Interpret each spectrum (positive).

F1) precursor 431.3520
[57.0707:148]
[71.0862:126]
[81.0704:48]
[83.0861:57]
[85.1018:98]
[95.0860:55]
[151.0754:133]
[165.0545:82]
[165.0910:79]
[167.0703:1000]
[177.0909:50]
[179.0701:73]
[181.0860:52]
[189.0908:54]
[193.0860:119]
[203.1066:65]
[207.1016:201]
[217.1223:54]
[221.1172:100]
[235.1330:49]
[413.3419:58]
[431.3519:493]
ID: Composition C28H47O3+; not identified further. Likely class: Prenol lipids. Confidence 0.99. It comes off at 8.2 min.
Peak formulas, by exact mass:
  57.0707 C4H9+
  71.0862 C5H11+
  81.0704 C6H9+
  83.0861 C6H11+
  85.1018 C6H13+
  95.0860 C7H11+
  151.0754 C9H11O2+
  165.0545 C9H9O3+
  165.0910 C10H13O2+
  167.0703 C9H11O3+
  177.0909 C11H13O2+
  179.0701 C10H11O3+
  181.0860 C10H13O3+
  189.0908 C12H13O2+
  193.0860 C11H13O3+
  203.1066 C13H15O2+
  207.1016 C12H15O3+
  217.1223 C14H17O2+
  221.1172 C13H17O3+
  235.1330 C14H19O3+
  413.3419 C28H45O2+
  431.3519 precursor

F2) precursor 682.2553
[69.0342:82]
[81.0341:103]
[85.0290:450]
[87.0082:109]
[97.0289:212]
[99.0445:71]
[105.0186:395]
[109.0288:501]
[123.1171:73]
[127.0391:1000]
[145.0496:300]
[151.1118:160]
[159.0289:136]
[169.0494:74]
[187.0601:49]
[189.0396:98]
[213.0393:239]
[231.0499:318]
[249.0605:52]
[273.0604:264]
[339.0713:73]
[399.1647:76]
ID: Ion C28H44NO18+, likely [M+NH4]+ of C28H40O18; structure open. Confidence 0.96. It comes off at 6.3 min.
Peak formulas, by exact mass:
  69.0342 C4H5O+
  81.0341 C5H5O+
  85.0290 C4H5O2+
  87.0082 C3H3O3+
  97.0289 C5H5O2+
  99.0445 C5H7O2+
  105.0186 C3H5O4+
  109.0288 C6H5O2+
  123.1171 C9H15+
  127.0391 C6H7O3+
  145.0496 C6H9O4+
  151.1118 C10H15O+
  159.0289 C6H7O5+
  169.0494 C8H9O4+
  187.0601 C8H11O5+
  189.0396 C7H9O6+
  213.0393 C9H9O6+
  231.0499 C9H11O7+
  249.0605 C9H13O8+
  273.0604 C11H13O8+
  339.0713 C15H15O9+
  399.1647 C19H27O9+

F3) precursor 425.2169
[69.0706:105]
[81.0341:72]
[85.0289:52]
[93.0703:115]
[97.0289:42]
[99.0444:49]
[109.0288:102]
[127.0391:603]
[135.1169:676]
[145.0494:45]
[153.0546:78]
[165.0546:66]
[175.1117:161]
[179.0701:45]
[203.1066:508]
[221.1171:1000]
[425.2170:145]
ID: Composition C22H33O8+; not identified further. Confidence 0.95. It comes off at 6.8 min.
Peak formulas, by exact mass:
  69.0706 C5H9+
  81.0341 C5H5O+
  85.0289 C4H5O2+
  93.0703 C7H9+
  97.0289 C5H5O2+
  99.0444 C5H7O2+
  109.0288 C6H5O2+
  127.0391 C6H7O3+
  135.1169 C10H15+
  145.0494 C6H9O4+
  153.0546 C8H9O3+
  165.0546 C9H9O3+
  175.1117 C12H15O+
  179.0701 C10H11O3+
  203.1066 C13H15O2+
  221.1171 C13H17O3+
  425.2170 precursor

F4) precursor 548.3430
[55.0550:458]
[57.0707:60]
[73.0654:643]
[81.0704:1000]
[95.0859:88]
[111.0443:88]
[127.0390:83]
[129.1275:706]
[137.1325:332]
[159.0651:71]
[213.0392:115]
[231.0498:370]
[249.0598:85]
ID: Ion C27H50NO10+, likely [M+NH4]+ of C27H46O10; structure open. Confidence 0.98. It comes off at 7.8 min.
Peak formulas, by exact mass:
  55.0550 C4H7+
  57.0707 C4H9+
  73.0654 C4H9O+
  81.0704 C6H9+
  95.0859 C7H11+
  111.0443 C6H7O2+
  127.0390 C6H7O3+
  129.1275 C8H17O+
  137.1325 C10H17+
  159.0651 C7H11O4+
  213.0392 C9H9O6+
  231.0498 C9H11O7+

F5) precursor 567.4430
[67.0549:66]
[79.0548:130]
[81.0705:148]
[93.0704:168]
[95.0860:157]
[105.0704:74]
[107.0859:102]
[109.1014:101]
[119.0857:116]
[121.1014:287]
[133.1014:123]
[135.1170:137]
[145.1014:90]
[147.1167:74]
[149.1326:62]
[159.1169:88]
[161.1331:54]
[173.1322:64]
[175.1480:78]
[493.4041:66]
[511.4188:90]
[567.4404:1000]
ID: Composition C37H59O4+; not identified further. Confidence 0.99. It comes off at 7.3 min.
Peak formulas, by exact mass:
  67.0549 C5H7+
  79.0548 C6H7+
  81.0705 C6H9+
  93.0704 C7H9+
  95.0860 C7H11+
  105.0704 C8H9+
  107.0859 C8H11+
  109.1014 C8H13+
  119.0857 C9H11+
  121.1014 C9H13+
  133.1014 C10H13+
  135.1170 C10H15+
  145.1014 C11H13+
  147.1167 C11H15+
  149.1326 C11H17+
  159.1169 C12H15+
  161.1331 C12H17+
  173.1322 C13H17+
  175.1480 C13H19+
  493.4041 C34H53O2+
  567.4404 precursor

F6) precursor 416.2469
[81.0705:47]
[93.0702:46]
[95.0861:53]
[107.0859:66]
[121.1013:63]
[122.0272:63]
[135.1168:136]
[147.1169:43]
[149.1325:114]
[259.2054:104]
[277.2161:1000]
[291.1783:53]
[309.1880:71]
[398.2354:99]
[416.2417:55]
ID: Composition C21H38NO5S+; not identified further. Confidence 1.00. It comes off at 5.7 min.
Peak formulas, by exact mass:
  81.0705 C6H9+
  93.0702 C7H9+
  95.0861 C7H11+
  107.0859 C8H11+
  121.1013 C9H13+
  122.0272 C3H8NO2S+
  135.1168 C10H15+
  147.1169 C11H15+
  149.1325 C11H17+
  259.2054 C18H27O+
  277.2161 C18H29O2+
  291.1783 C18H27OS+
  309.1880 C18H29O2S+
  398.2354 C21H36NO4S+

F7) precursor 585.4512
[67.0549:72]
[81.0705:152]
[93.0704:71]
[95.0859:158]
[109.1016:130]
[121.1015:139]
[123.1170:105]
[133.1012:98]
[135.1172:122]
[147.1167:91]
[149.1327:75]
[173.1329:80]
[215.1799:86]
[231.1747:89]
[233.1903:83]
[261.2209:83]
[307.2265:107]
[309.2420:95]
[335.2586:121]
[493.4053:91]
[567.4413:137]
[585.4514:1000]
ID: Composition C37H61O5+; not identified further. Confidence 0.96. It comes off at 6.3 min.
Peak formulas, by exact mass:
  67.0549 C5H7+
  81.0705 C6H9+
  93.0704 C7H9+
  95.0859 C7H11+
  109.1016 C8H13+
  121.1015 C9H13+
  123.1170 C9H15+
  133.1012 C10H13+
  135.1172 C10H15+
  147.1167 C11H15+
  149.1327 C11H17+
  173.1329 C13H17+
  215.1799 C16H23+
  231.1747 C16H23O+
  233.1903 C16H25O+
  261.2209 C18H29O+
  307.2265 C19H31O3+
  309.2420 C19H33O3+
  335.2586 C21H35O3+
  493.4053 C34H53O2+
  567.4413 C37H59O4+
  585.4514 precursor

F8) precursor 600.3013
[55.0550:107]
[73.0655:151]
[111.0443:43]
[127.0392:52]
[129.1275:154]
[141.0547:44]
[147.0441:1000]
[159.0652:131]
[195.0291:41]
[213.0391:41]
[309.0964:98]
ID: Ion C29H46NO12+, likely [M+NH4]+ of C29H42O12; structure open. Confidence 0.94. It comes off at 7.4 min.
Peak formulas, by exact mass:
  55.0550 C4H7+
  73.0655 C4H9O+
  111.0443 C6H7O2+
  127.0392 C6H7O3+
  129.1275 C8H17O+
  141.0547 C7H9O3+
  147.0441 C9H7O2+
  159.0652 C7H11O4+
  195.0291 C9H7O5+
  213.0391 C9H9O6+
  309.0964 C15H17O7+

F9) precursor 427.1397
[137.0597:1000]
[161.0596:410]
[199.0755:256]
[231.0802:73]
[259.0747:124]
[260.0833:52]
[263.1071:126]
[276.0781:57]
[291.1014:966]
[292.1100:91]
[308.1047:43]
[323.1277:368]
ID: Composition C23H23O8+; not identified further. Confidence 0.93. It comes off at 5.8 min.
Peak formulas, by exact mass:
  137.0597 C8H9O2+
  161.0596 C10H9O2+
  199.0755 C13H11O2+
  231.0802 C17H11O+
  259.0747 C18H11O2+
  263.1071 C18H15O2+
  291.1014 C19H15O3+
  323.1277 C20H19O4+

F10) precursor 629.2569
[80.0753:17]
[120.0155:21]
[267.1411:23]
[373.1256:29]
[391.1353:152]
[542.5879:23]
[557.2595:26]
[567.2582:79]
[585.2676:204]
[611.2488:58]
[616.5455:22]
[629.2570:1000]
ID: Composition C31H42NaO12+; not identified further. Confidence 0.93. It comes off at 6.4 min.
Peak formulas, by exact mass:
  373.1256 C18H22NaO7+
  557.2595 C27H41O12+
  567.2582 C30H40NaO9+
  585.2676 C30H42NaO10+
  611.2488 C31H40NaO11+
  629.2570 precursor

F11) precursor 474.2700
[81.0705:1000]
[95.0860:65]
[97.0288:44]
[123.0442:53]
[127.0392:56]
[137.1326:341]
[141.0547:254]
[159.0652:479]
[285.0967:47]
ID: Composition C23H40NO9+; not identified further. Confidence 0.97. It comes off at 7.2 min.
Peak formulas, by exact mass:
  81.0705 C6H9+
  95.0860 C7H11+
  97.0288 C5H5O2+
  123.0442 C7H7O2+
  127.0392 C6H7O3+
  137.1326 C10H17+
  141.0547 C7H9O3+
  159.0652 C7H11O4+
  285.0967 C13H17O7+

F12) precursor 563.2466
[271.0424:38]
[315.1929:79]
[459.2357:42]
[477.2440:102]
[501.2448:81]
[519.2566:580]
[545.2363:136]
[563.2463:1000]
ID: Ion C27H40NaO11+, likely [M+Na]+ of C27H40O11; structure open. Confidence 0.91. It comes off at 5.6 min.
Peak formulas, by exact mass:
  271.0424 C9H12NaO8+
  315.1929 C18H28NaO3+
  459.2357 C24H36NaO7+
  519.2566 C26H40NaO9+
  545.2363 C27H38NaO10+
  563.2463 precursor

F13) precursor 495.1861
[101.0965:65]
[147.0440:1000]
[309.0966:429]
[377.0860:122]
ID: Best ion formula, uncertain: C24H31O11+. Confidence 0.59. It comes off at 6.8 min.
Peak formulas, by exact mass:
  101.0965 C6H13O+
  147.0440 C9H7O2+
  309.0966 C15H17O7+
  377.0860 C18H17O9+

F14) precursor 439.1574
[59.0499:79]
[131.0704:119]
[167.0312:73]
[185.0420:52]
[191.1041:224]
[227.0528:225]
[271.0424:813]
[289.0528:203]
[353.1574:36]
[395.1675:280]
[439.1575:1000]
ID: Ion C19H28NaO10+, likely [M+Na]+ of C19H28O10; structure open. Confidence 0.99. It comes off at 6.2 min.
Structure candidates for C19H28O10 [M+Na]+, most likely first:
  CC(C)=CCCC(C)=CC(=O)OC1OC(COC(=O)CC(=O)O)C(O)C(O)C1O (in silico), p=0.10
  something else, p=0.90
Peak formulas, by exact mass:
  59.0499 C3H7O+
  131.0704 C6H11O3+
  167.0312 C6H8NaO4+
  185.0420 C6H10NaO5+
  191.1041 C10H16NaO2+
  227.0528 C8H12NaO6+
  271.0424 C9H12NaO8+
  289.0528 C9H14NaO9+
  353.1574 C16H26NaO7+
  395.1675 C18H28NaO8+
  439.1575 precursor

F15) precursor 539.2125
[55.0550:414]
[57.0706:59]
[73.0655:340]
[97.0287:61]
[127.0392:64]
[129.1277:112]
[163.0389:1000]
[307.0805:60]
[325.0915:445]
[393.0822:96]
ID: Composition C26H35O12+; not identified further. Confidence 0.99. It comes off at 7.2 min.
Peak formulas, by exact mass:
  55.0550 C4H7+
  57.0706 C4H9+
  73.0655 C4H9O+
  97.0287 C5H5O2+
  127.0392 C6H7O3+
  129.1277 C8H17O+
  163.0389 C9H7O3+
  325.0915 C15H17O8+
  393.0822 C18H17O10+

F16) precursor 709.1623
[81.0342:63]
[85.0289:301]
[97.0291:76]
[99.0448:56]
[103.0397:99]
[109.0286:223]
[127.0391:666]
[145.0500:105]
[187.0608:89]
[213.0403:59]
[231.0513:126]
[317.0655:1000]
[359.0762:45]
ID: Composition C31H33O19+; not identified further. Likely class: Flavonoids. Confidence 0.94. It comes off at 5.6 min.
Peak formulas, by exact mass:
  81.0342 C5H5O+
  85.0289 C4H5O2+
  97.0291 C5H5O2+
  99.0448 C5H7O2+
  103.0397 C4H7O3+
  109.0286 C6H5O2+
  127.0391 C6H7O3+
  145.0500 C6H9O4+
  187.0608 C8H11O5+
  213.0403 C9H9O6+
  317.0655 C16H13O7+
  359.0762 C18H15O8+

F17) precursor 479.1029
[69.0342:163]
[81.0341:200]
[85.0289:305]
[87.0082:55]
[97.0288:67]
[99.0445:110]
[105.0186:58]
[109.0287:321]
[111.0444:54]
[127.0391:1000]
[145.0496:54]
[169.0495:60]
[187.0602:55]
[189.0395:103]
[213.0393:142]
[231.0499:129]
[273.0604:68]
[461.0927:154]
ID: Best ion formula, uncertain: C18H23O15+. Confidence 0.77. It comes off at 6.2 min.
Peak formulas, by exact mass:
  69.0342 C4H5O+
  81.0341 C5H5O+
  85.0289 C4H5O2+
  87.0082 C3H3O3+
  97.0288 C5H5O2+
  99.0445 C5H7O2+
  105.0186 C3H5O4+
  109.0287 C6H5O2+
  111.0444 C6H7O2+
  127.0391 C6H7O3+
  145.0496 C6H9O4+
  169.0495 C8H9O4+
  187.0602 C8H11O5+
  189.0395 C7H9O6+
  213.0393 C9H9O6+
  231.0499 C9H11O7+
  273.0604 C11H13O8+
  461.0927 C18H21O14+

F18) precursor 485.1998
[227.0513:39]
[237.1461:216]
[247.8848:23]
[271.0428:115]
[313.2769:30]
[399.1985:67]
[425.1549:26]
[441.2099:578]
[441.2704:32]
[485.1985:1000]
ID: Ion C21H34NaO11+, likely [M+Na]+ of C21H34O11; structure open. Confidence 0.96. It comes off at 5.7 min.
Peak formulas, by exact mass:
  237.1461 C12H22NaO3+
  271.0428 C9H12NaO8+
  399.1985 C18H32NaO8+
  441.2099 C20H34NaO9+
  485.1985 precursor

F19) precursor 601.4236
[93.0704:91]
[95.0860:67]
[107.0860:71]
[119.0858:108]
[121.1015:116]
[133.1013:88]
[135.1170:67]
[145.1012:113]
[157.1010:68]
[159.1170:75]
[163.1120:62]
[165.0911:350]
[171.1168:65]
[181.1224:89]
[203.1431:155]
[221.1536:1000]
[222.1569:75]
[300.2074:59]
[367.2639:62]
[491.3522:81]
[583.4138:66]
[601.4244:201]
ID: Composition C40H57O4+; not identified further. Likely class: Prenol lipids. Confidence 1.00. It comes off at 8.0 min.
Peak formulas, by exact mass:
  93.0704 C7H9+
  95.0860 C7H11+
  107.0860 C8H11+
  119.0858 C9H11+
  121.1015 C9H13+
  133.1013 C10H13+
  135.1170 C10H15+
  145.1012 C11H13+
  157.1010 C12H13+
  159.1170 C12H15+
  163.1120 C11H15O+
  165.0911 C10H13O2+
  171.1168 C13H15+
  181.1224 C11H17O2+
  203.1431 C14H19O+
  221.1536 C14H21O2+
  367.2639 C25H35O2+
  491.3522 C33H47O3+
  583.4138 C40H55O3+
  601.4244 precursor

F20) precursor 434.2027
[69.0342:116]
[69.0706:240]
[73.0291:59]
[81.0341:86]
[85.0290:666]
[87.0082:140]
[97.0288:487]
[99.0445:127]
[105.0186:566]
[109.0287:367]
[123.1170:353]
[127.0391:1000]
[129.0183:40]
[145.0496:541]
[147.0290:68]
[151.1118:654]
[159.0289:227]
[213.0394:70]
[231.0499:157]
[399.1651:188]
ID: Ion C19H32NO10+, likely [M+NH4]+ of C19H28O10; structure open. Confidence 1.00. It comes off at 6.3 min.
Peak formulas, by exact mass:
  69.0342 C4H5O+
  69.0706 C5H9+
  73.0291 C3H5O2+
  81.0341 C5H5O+
  85.0290 C4H5O2+
  87.0082 C3H3O3+
  97.0288 C5H5O2+
  99.0445 C5H7O2+
  105.0186 C3H5O4+
  109.0287 C6H5O2+
  123.1170 C9H15+
  127.0391 C6H7O3+
  129.0183 C5H5O4+
  145.0496 C6H9O4+
  147.0290 C5H7O5+
  151.1118 C10H15O+
  159.0289 C6H7O5+
  213.0394 C9H9O6+
  231.0499 C9H11O7+
  399.1651 C19H27O9+

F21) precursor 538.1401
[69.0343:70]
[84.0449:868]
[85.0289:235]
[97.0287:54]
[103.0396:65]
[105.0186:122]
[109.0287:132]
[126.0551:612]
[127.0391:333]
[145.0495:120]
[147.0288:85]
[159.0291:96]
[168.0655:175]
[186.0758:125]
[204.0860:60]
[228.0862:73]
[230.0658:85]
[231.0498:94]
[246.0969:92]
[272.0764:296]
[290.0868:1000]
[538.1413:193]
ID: Best ion formula, uncertain: C20H28NO16+. Confidence 0.75. It comes off at 6.2 min.
Peak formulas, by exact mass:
  69.0343 C4H5O+
  84.0449 C4H6NO+
  85.0289 C4H5O2+
  97.0287 C5H5O2+
  103.0396 C4H7O3+
  105.0186 C3H5O4+
  109.0287 C6H5O2+
  126.0551 C6H8NO2+
  127.0391 C6H7O3+
  145.0495 C6H9O4+
  147.0288 C5H7O5+
  159.0291 C6H7O5+
  168.0655 C8H10NO3+
  186.0758 C8H12NO4+
  204.0860 C8H14NO5+
  228.0862 C10H14NO5+
  230.0658 C9H12NO6+
  231.0498 C9H11O7+
  246.0969 C10H16NO6+
  272.0764 C11H14NO7+
  290.0868 C11H16NO8+
  538.1413 precursor

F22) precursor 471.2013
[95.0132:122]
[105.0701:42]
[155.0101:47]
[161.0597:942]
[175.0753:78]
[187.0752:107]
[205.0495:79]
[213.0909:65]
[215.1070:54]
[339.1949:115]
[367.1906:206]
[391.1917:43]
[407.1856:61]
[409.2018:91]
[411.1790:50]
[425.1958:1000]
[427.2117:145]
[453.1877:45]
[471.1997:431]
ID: Putatively Limonin (C26H30O8, [M+H]+): C12CC(=O)OCC13C(CC(=O)C1(C)C3CCC3(C)C(c4ccoc4)OC(=O)C4OC431)C(C)(C)O2. Class: Lipids and lipid-like molecules > Prenol lipids. It comes off at 7.2 min.
Peak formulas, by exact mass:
  95.0132 C5H3O2+
  105.0701 C8H9+
  161.0597 C10H9O2+
  175.0753 C11H11O2+
  187.0752 C12H11O2+
  205.0495 C11H9O4+
  213.0909 C14H13O2+
  215.1070 C14H15O2+
  339.1949 C22H27O3+
  367.1906 C23H27O4+
  391.1917 C25H27O4+
  407.1856 C25H27O5+
  409.2018 C25H29O5+
  425.1958 C25H29O6+
  427.2117 C25H31O6+
  471.1997 precursor

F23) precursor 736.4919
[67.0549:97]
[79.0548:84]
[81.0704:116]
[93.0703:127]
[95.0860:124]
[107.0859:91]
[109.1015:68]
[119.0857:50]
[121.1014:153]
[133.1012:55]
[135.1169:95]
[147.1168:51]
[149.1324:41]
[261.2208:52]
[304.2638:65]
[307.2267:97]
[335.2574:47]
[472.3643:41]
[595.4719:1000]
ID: [M+H]+ of PE 36:6, C41H70NO8P (rule-based lipid annotation). Only the total of carbons and double bonds is known. It comes off at 7.8 min.
Peak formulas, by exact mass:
  67.0549 C5H7+
  79.0548 C6H7+
  81.0704 C6H9+
  93.0703 C7H9+
  95.0860 C7H11+
  107.0859 C8H11+
  109.1015 C8H13+
  119.0857 C9H11+
  121.1014 C9H13+
  133.1012 C10H13+
  135.1169 C10H15+
  147.1168 C11H15+
  149.1324 C11H17+
  261.2208 C18H29O+
  304.2638 C20H34NO+
  307.2267 C19H31O3+
  335.2574 C21H35O3+
  595.4719 C39H63O4+

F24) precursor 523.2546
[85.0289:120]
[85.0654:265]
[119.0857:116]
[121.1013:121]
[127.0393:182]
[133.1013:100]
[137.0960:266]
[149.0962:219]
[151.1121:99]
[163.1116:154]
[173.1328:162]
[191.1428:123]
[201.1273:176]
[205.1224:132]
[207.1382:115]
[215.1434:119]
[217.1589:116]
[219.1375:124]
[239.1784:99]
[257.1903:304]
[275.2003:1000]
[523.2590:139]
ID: Best ion formula, uncertain: C27H39O10+. Another ion of the same compound would help confirm this. Confidence 0.87. It comes off at 5.6 min.
Peak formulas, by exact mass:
  85.0289 C4H5O2+
  85.0654 C5H9O+
  119.0857 C9H11+
  121.1013 C9H13+
  127.0393 C6H7O3+
  133.1013 C10H13+
  137.0960 C9H13O+
  149.0962 C10H13O+
  151.1121 C10H15O+
  163.1116 C11H15O+
  173.1328 C13H17+
  191.1428 C13H19O+
  201.1273 C14H17O+
  205.1224 C13H17O2+
  207.1382 C13H19O2+
  215.1434 C15H19O+
  217.1589 C15H21O+
  219.1375 C14H19O2+
  257.1903 C18H25O+
  275.2003 C18H27O2+
  523.2590 precursor

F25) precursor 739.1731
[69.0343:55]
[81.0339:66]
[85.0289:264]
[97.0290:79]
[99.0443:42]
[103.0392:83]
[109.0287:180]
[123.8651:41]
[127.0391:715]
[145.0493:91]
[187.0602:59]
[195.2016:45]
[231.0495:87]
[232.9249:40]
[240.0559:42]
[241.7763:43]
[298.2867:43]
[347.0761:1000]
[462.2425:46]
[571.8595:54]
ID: Ion C32H35O20+, likely [M+H]+ of C32H34O20; structure open. Confidence 0.95. It comes off at 5.6 min.
Peak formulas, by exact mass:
  69.0343 C4H5O+
  81.0339 C5H5O+
  85.0289 C4H5O2+
  97.0290 C5H5O2+
  99.0443 C5H7O2+
  103.0392 C4H7O3+
  109.0287 C6H5O2+
  127.0391 C6H7O3+
  145.0493 C6H9O4+
  187.0602 C8H11O5+
  231.0495 C9H11O7+
  347.0761 C17H15O8+

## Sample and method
Source: Citrus limonia
Mass spectrometer: Orbitrap Fusion
This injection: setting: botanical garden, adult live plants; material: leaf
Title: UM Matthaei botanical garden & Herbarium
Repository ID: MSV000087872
